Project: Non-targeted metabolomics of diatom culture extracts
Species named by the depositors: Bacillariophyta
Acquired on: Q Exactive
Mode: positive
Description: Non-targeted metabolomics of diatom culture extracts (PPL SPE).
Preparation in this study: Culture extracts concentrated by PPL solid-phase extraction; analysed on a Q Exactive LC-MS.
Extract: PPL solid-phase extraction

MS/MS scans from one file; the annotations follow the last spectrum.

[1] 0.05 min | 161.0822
**abundant (over 50%)** 93.0453 [C5H5N2+ (loss of C3H4N2)] 120.0560 [C6H6N3+ (loss of C2H3N)] 161.0824 [precursor]
**less abundant (10 to 50%)** 92.0500 [C6H6N+ (loss of C2H3N3)] 95.0610 [C5H7N2+ (loss of C3H2N2)] 96.0450 119.0608 [C7H7N2+ (loss of CH2N2)] 121.0639 [C6H7N3+•] 134.0714 [C7H8N3+ (loss of HCN)]
**low abundance (up to 10%)** 79.0298 [C4H3N2+ (loss of C4H6N2)] 80.0499 81.0453 94.0404 94.0530 105.0453 [C6H5N2+ (loss of C2H4N2)] 105.0703 107.0608 [C6H7N2+ (loss of C2H2N2)] 108.0560 [C5H6N3+ (loss of C3H3N)] 110.0605 111.0556 136.0509 146.0588
[2] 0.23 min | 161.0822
**abundant (over 50%)** 93.0453 [C5H5N2+ (loss of C3H4N2)] 120.0559 [C6H6N3+ (loss of C2H3N)] 161.0824 [precursor]
**less abundant (10 to 50%)** 95.0609 [C5H7N2+ (loss of C3H2N2)] 96.0448 119.0607 [C7H7N2+ (loss of CH2N2)] 121.0638 [C6H7N3+•] 134.0713 [C7H8N3+ (loss of HCN)]
**low abundance (up to 10%)** 78.0344 79.0297 [C4H3N2+ (loss of C4H6N2)] 80.0502 92.0499 [C6H6N+ (loss of C2H3N3)] 94.0405 105.0452 [C6H5N2+ (loss of C2H4N2)] 105.0706 107.0608 [C6H7N2+ (loss of C2H2N2)] 108.0561 [C5H6N3+ (loss of C3H3N)] 110.0605 111.0556 133.1010 136.0508 146.0593
[3] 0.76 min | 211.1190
**abundant (over 50%)** 167.0928 [C7H11N4O+ (loss of C2H4O)] 211.1189 [precursor]
**less abundant (10 to 50%)** 81.0454 [C4H5N2+ (loss of C5H10N2O2)] 122.0715 [C6H8N3+ (loss of C3H7NO2)] 139.0979 [C6H11N4+ (loss of C3H4O2)] 165.1136 [C8H13N4+ (loss of CH2O2)] 193.1088 [C9H13N4O+ (loss of H2O)]
**low abundance (up to 10%)** 80.9486 82.9455 110.0716 140.0818 152.0704 179.0814 181.1086 [C8H13N4O+ (loss of CH2O)]
[4] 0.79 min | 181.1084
**abundant (over 50%)** 181.1082 [precursor]
**less abundant (10 to 50%)** 81.0452 [C4H5N2+ (loss of C4H8N2O)] 122.0714 [C6H8N3+ (loss of C2H5NO)] 139.0977 [C6H11N4+ (loss of C2H2O)]
**low abundance (up to 10%)** 110.0715 [C5H8N3+ (loss of C3H5NO)] 140.0816 [C6H10N3O+ (loss of C2H3N)] 163.0977 [C8H11N4+ (loss of H2O)] 164.0818 [C8H10N3O+ (loss of NH3)]
[5] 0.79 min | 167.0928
**abundant (over 50%)** 139.0977 [C6H11N4+ (loss of CO)] 167.0926 [precursor]
**less abundant (10 to 50%)** 81.0452 [C4H5N2+ (loss of C3H6N2O)] 84.9602 122.0714 [C6H8N3+ (loss of CH3NO)]
**low abundance (up to 10%)** 102.9706 120.9809 125.9863 140.0817 [C6H10N3O+ (loss of HCN)] 143.9967
[6] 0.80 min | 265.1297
**abundant (over 50%)** 167.0927 [C7H11N4O+ (loss of C5H6O2)] 265.1311 [precursor]
**less abundant (10 to 50%)** 99.0445 [C5H7O2+ (loss of C7H10N4O)] 122.0714 [C6H8N3+ (loss of C6H9NO3)] 139.0979 [C6H11N4+ (loss of C6H6O3)]
**low abundance (up to 10%)** 81.0443 123.0792 202.0974 [C11H12N3O+ (loss of CH5NO2)] 247.1201 [C12H15N4O2+ (loss of H2O)]
[7] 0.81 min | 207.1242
**abundant (over 50%)** 207.1244 [precursor]
**less abundant (10 to 50%)** 81.0453 [C4H5N2+ (loss of C6H10N2O)] 110.0716 [C5H8N3+ (loss of C5H7NO)] 122.0715 [C6H8N3+ (loss of C4H7NO)] 164.1057 [C8H12N4+•]
**low abundance (up to 10%)** 80.9484 86.0608 [C4H8NO+ (loss of C6H7N3)] 97.0289 98.0605 [C5H8NO+ (loss of C5H7N3)] 101.0716 [C4H9N2O+ (loss of C6H6N2)] 107.0496 [C7H7O+ (loss of C3H8N4)] 107.0607 [C6H7N2+ (loss of C4H8N2O)] 121.0763 [C7H9N2+ (loss of C3H6N2O)] 123.0793 124.0869 [C6H10N3+ (loss of C4H5NO)] 148.0869 [C8H10N3+ (loss of C2H5NO)] 149.0712 [C8H9N2O+ (loss of C2H6N2)] 163.0983 [C8H11N4+ (loss of C2H4O)] 165.1137 [C8H13N4+ (loss of C2H2O)] 166.0975 [C8H12N3O+ (loss of C2H3N)] 189.1146 [C10H13N4+ (loss of H2O)] 190.0977 [C10H12N3O+ (loss of NH3)]
[8] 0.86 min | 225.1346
**abundant (over 50%)** 165.1136 [C8H13N4+ (loss of C2H4O2)]
**less abundant (10 to 50%)** 122.0715 [C6H8N3+ (loss of C4H9NO2)] 193.1086 [C9H13N4O+ (loss of CH4O)] 197.0856 225.1361 [precursor]
**low abundance (up to 10%)** 81.0453 [C4H5N2+ (loss of C6H12N2O2)] 107.0607 [C6H7N2+ (loss of C4H10N2O2)] 123.0798 124.0873 139.0979 [C6H11N4+ (loss of C4H6O2)] 148.0869 154.0433 167.0937 207.1236
[9] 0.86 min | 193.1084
**abundant (over 50%)** 193.1090 [precursor]
**less abundant (10 to 50%)** 81.0453 [C4H5N2+ (loss of C5H8N2O)] 122.0715 [C6H8N3+ (loss of C3H5NO)] 147.0475 165.1136 [C8H13N4+ (loss of CO)]
**low abundance (up to 10%)** 84.0576 97.0289 105.0706 107.9605 119.0860 123.0802 129.0206 133.1017 137.0825 [C6H9N4+ (loss of C3H4O)] 139.0979 [C6H11N4+ (loss of C3H2O)] 140.0819 [C6H10N3O+ (loss of C3H3N)] 147.0805 147.1175 161.0269 175.0751 175.0998 176.0822 [C9H10N3O+ (loss of NH3)]
[10] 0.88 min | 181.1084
**abundant (over 50%)** 181.1081 [precursor]
**less abundant (10 to 50%)** 81.0452 [C4H5N2+ (loss of C4H8N2O)] 122.0713 [C6H8N3+ (loss of C2H5NO)] 139.0976 [C6H11N4+ (loss of C2H2O)]
**low abundance (up to 10%)** 110.0715 140.0816 [C6H10N3O+ (loss of C2H3N)] 163.0976 [C8H11N4+ (loss of H2O)] 164.0817 [C8H10N3O+ (loss of NH3)]
[11] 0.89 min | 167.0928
**abundant (over 50%)** 139.0977 [C6H11N4+ (loss of CO)] 167.0926 [precursor]
**less abundant (10 to 50%)** 81.0452 [C4H5N2+ (loss of C3H6N2O)] 122.0714 [C6H8N3+ (loss of CH3NO)]
**low abundance (up to 10%)** 84.9602 140.0816 [C6H10N3O+ (loss of HCN)]
[12] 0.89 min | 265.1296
**abundant (over 50%)** 167.0929 [C7H11N4O+ (loss of C5H6O2)] 265.1301 [precursor]
**less abundant (10 to 50%)** 122.0715 [C6H8N3+ (loss of C6H9NO3)] 133.0497 139.0980 [C6H11N4+ (loss of C6H6O3)] 235.1193 [C11H15N4O2+ (loss of CH2O)] 237.1351 [C11H17N4O2+ (loss of CO)] 247.1189 [C12H15N4O2+ (loss of H2O)]
**low abundance (up to 10%)** 81.0453 [C4H5N2+ (loss of C8H12N2O3)] 85.0289 [C4H5O2+ (loss of C8H12N4O)] 87.0450 97.0290 [C5H5O2+ (loss of C7H12N4O)] 99.0446 [C5H7O2+ (loss of C7H10N4O)] 110.0721 115.0393 [C5H7O3+ (loss of C7H10N4)] 123.0801 190.0983 202.0972 [C11H12N3O+ (loss of CH5NO2)] 207.1242 [C10H15N4O+ (loss of C2H2O2)] 219.1250 [C11H15N4O+ (loss of CH2O2)] 220.1103 247.0354
[13] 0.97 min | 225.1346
**abundant (over 50%)** 165.1136 [C8H13N4+ (loss of C2H4O2)]
**less abundant (10 to 50%)** 122.0715 [C6H8N3+ (loss of C4H9NO2)] 193.1086 [C9H13N4O+ (loss of CH4O)] 225.1339 [precursor]
**low abundance (up to 10%)** 81.0453 [C4H5N2+ (loss of C6H12N2O2)] 107.0608 [C6H7N2+ (loss of C4H10N2O2)] 124.0872 [C6H10N3+ (loss of C4H7NO2)] 139.0979 [C6H11N4+ (loss of C4H6O2)] 148.0870 154.0432 167.0928 181.1088 197.0853
[14] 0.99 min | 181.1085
**abundant (over 50%)** 181.1088 [precursor]
**less abundant (10 to 50%)** 81.0454 [C4H5N2+ (loss of C4H8N2O)] 122.0716 [C6H8N3+ (loss of C2H5NO)] 139.0978 [C6H11N4+ (loss of C2H2O)]
**low abundance (up to 10%)** 110.0717 [C5H8N3+ (loss of C3H5NO)] 123.0806 135.0807 135.1166 136.0759 140.0816 [C6H10N3O+ (loss of C2H3N)] 153.0655 163.0865 163.0980 [C8H11N4+ (loss of H2O)] 164.0704 164.0823 [C8H10N3O+ (loss of NH3)]
[15] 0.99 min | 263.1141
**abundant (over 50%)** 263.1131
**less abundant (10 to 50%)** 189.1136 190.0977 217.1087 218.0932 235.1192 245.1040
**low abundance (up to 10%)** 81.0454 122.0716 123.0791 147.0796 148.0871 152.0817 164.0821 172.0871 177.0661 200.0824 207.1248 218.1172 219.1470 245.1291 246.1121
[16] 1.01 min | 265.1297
**abundant (over 50%)** 167.0928 [C7H11N4O+ (loss of C5H6O2)] 265.1300 [precursor]
**less abundant (10 to 50%)** 122.0715 [C6H8N3+ (loss of C6H9NO3)] 139.0979 [C6H11N4+ (loss of C6H6O3)] 202.0976 [C11H12N3O+ (loss of CH5NO2)] 247.1197 [C12H15N4O2+ (loss of H2O)]
**low abundance (up to 10%)** 81.0453 [C4H5N2+ (loss of C8H12N2O3)] 99.0445 [C5H7O2+ (loss of C7H10N4O)] 150.0663 174.1027 209.1033 219.1251 220.1090 237.1358
[17] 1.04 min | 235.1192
**abundant (over 50%)** 122.0716 [C6H8N3+ (loss of C5H7NO2)] 235.1206 [precursor]
**less abundant (10 to 50%)** 81.0454 [C4H5N2+ (loss of C7H10N2O2)] 114.0554 [C5H8NO2+ (loss of C6H7N3)]
**low abundance (up to 10%)** 111.0446 115.0507 [C4H7N2O2+ (loss of C7H8N2)] 121.0763 [C7H9N2+ (loss of C4H6N2O2)] 140.0815 148.0871 [C8H10N3+ (loss of C3H5NO2)] 163.0278 163.0981 [C8H11N4+ (loss of C3H4O2)] 172.0867 175.0984 [C9H11N4+ (loss of C2H4O2)] 176.0825 [C9H10N3O+ (loss of C2H5NO)] 189.0428 189.1028 190.0979 [C10H12N3O+ (loss of CH3NO)] 193.1101 207.0549 207.0887 [C9H11N4O2+ (loss of C2H4)] 207.1245 [C10H15N4O+ (loss of CO)] 217.1110
[18] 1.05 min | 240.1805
**abundant (over 50%)** 195.1229 [C8H19O5+ (loss of C2H7N)]
**less abundant (10 to 50%)** 89.0603 [C4H9O2+ (loss of C6H17NO3)] 133.0861 222.0755
**low abundance (up to 10%)** 103.0394 [C4H7O3+ (loss of C6H19NO2)] 107.0707 [C4H11O3+ (loss of C6H15NO2)] 150.0918 151.0968 [C6H15O4+ (loss of C4H11NO)] 164.0709 166.1227 176.0700 177.1133 [C8H17O4+ (loss of C2H9NO)] 178.0862 180.1006 180.1379 194.0798 204.0649 210.1441 212.1476 222.0409 222.1094 222.1481
[19] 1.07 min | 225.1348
**abundant (over 50%)** 165.1135 [C8H13N4+ (loss of C2H4O2)]
**less abundant (10 to 50%)** 122.0715 [C6H8N3+ (loss of C4H9NO2)] 193.1085 [C9H13N4O+ (loss of CH4O)] 225.1358 [precursor]
**low abundance (up to 10%)** 81.0453 [C4H5N2+ (loss of C6H12N2O2)] 107.0608 [C6H7N2+ (loss of C4H10N2O2)] 124.0871 148.0869 167.0927 197.0854
[20] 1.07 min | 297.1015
**abundant (over 50%)** 122.0715 [C6H8N3+ (loss of C6H9NO3S)] 297.1020 [precursor]
**low abundance (up to 10%)** 81.0453 [C4H5N2+] 123.0794 188.1187 205.1450 237.1349 269.1066 [C11H17N4O2S+ (loss of CO)] 279.0955
[21] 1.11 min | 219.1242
**abundant (over 50%)** 219.1240 [precursor]
**less abundant (10 to 50%)** 122.0716 [C6H8N3+ (loss of C5H7NO)] 174.1028 [C10H12N3+ (loss of CH3NO)] 202.0977 [C11H12N3O+ (loss of NH3)]
**low abundance (up to 10%)** 81.0454 [C4H5N2+ (loss of C7H10N2O)] 95.0495 98.0605 [C5H8NO+ (loss of C6H7N3)] 110.0608 110.0718 [C5H8N3+ (loss of C6H7NO)] 121.0763 [C7H9N2+ (loss of C4H6N2O)] 123.0796 133.0763 160.0869 [C9H10N3+ (loss of C2H5NO)] 160.1124 161.0710 [C9H9N2O+ (loss of C2H6N2)] 162.0909 174.1276 176.1057 178.0980 191.1295 [C10H15N4+ (loss of CO)] 202.1223 [C11H14N4+•] 204.1009
[22] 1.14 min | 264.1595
**abundant (over 50%)** 144.0656 [C6H10NO3+ (loss of C9H12)] 264.1595 [precursor]
**less abundant (10 to 50%)** 100.1125 [C6H14N+ (loss of C9H8O3)]
**low abundance (up to 10%)** 83.0860 [C6H11+ (loss of C9H11NO3)] 103.0393 134.0815 190.0711 190.1180 191.1017 202.1226 204.1021 218.1130 220.1314 236.1223 246.1094 246.1478 247.1096
[23] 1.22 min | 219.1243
**abundant (over 50%)** 219.1237 [precursor]
**less abundant (10 to 50%)** 122.0715 [C6H8N3+ (loss of C5H7NO)] 174.1026 [C10H12N3+ (loss of CH3NO)] 191.1292 [C10H15N4+ (loss of CO)]
**low abundance (up to 10%)** 81.0453 [C4H5N2+ (loss of C7H10N2O)] 95.0497 [C6H7O+ (loss of C5H8N4)] 98.0605 [C5H8NO+ (loss of C6H7N3)] 110.0604 [C6H8NO+ (loss of C5H7N3)] 110.0716 [C5H8N3+ (loss of C6H7NO)] 121.0762 [C7H9N2+ (loss of C4H6N2O)] 123.0794 129.0004 161.0704 162.0903 164.1061 174.1276 176.1056 178.0977 [C9H12N3O+ (loss of C2H3N)] 201.1155 202.0974 [C11H12N3O+ (loss of NH3)] 202.1221 204.1008 [C10H12N4O+•]
[24] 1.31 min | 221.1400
**abundant (over 50%)** 124.0871 [C6H10N3+ (loss of C5H7NO)] 221.1405 [precursor]
**less abundant (10 to 50%)** 122.0715 [C6H8N3+ (loss of C5H9NO)]
**low abundance (up to 10%)** 81.0453 [C4H5N2+ (loss of C7H12N2O)] 107.0608 110.0716 [C5H8N3+ (loss of C6H9NO)] 112.0761 123.0794 164.1059 189.1135 [C10H13N4+ (loss of CH4O)] 203.0810 204.1138
[25] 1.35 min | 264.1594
**abundant (over 50%)** 144.0656 [C6H10NO3+ (loss of C9H12)] 264.1596 [precursor]
**low abundance (up to 10%)** 100.1126 [C6H14N+ (loss of C9H8O3)] 134.0812 190.0712 218.1175 220.1320 246.1132 246.1500

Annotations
1 (161.0822): Composition C8H9N4+; not identified further.
2 (161.0822): Composition C8H9N4+; not identified further.
3 (211.1190): C9H15N4O2+; most likely C9H14N4O2 as [M+H]+. No structure assigned. Class: Diazines.
4 (181.1084): C8H13N4O+; most likely C8H12N4O as [M+H]+. No structure assigned. Class: Diazines.
Chance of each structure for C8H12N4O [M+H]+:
N-[(4-amino-2-methylpyrimidin-5-yl)methyl]acetamide, CC(=O)NCc1cnc(C)nc1N: 0.39
none of these: 0.61
5 (167.0928): C7H11N4O+; most likely C7H10N4O as [M+H]+. No structure assigned.
Chance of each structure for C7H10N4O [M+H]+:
4-amino-5-formamidomethyl-2-methylpyrimidine, Cc1ncc(CNC=O)c(N)n1: 0.38
none of these: 0.62
6 (265.1297): C12H17N4O3+; most likely C12H16N4O3 as [M+H]+. No structure assigned.
7 (207.1242): Composition C10H15N4O+; not identified further. Class: Diazines.
8 (225.1346): Best ion formula, uncertain: C10H17N4O2+.
9 (193.1084): Composition C9H13N4O+; not identified further.
10 (181.1084): C8H13N4O+; most likely C8H12N4O as [M+H]+. No structure assigned. Class: Diazines.
Chance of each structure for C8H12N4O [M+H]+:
N-[(4-amino-2-methylpyrimidin-5-yl)methyl]acetamide, CC(=O)NCc1cnc(C)nc1N: 0.39
none of these: 0.61
11 (167.0928): C7H11N4O+; most likely C7H10N4O as [M+H]+. No structure assigned.
Chance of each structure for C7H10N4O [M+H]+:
4-amino-5-formamidomethyl-2-methylpyrimidine, Cc1ncc(CNC=O)c(N)n1: 0.38
none of these: 0.62
12 (265.1296): Best ion formula, uncertain: C12H17N4O3+.
13 (225.1346): Best ion formula, uncertain: C10H17N4O2+.
14 (181.1085): Composition C8H13N4O+; not identified further. Class: Diazines.
15 (263.1141): No confident match or formula.
16 (265.1297): C12H17N4O3+; most likely C12H16N4O3 as [M+H]+. No structure assigned.
17 (235.1192): Best ion formula, uncertain: C11H15N4O2+.
18 (240.1805): C10H26NO5+; most likely C10H22O5 as [M+NH4]+. No structure assigned.
Chance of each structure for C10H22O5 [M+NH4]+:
3,6,9,12-Tetraoxatetradecan-1-ol, CCOCCOCCOCCOCCO: 0.43
none of these: 0.57
19 (225.1348): Best ion formula, uncertain: C10H17N4O2+.
20 (297.1015): Best ion formula, uncertain: C12H17N4O3S+.
21 (219.1242): C11H15N4O+; most likely C11H14N4O as [M+H]+. No structure assigned.
22 (264.1595): Composition C15H22NO3+; not identified further.
23 (219.1243): C11H15N4O+; most likely C11H14N4O as [M+H]+. No structure assigned.
24 (221.1400): C11H17N4O+; most likely C11H16N4O as [M+H]+. No structure assigned.
25 (264.1594): Composition C15H22NO3+; not identified further.
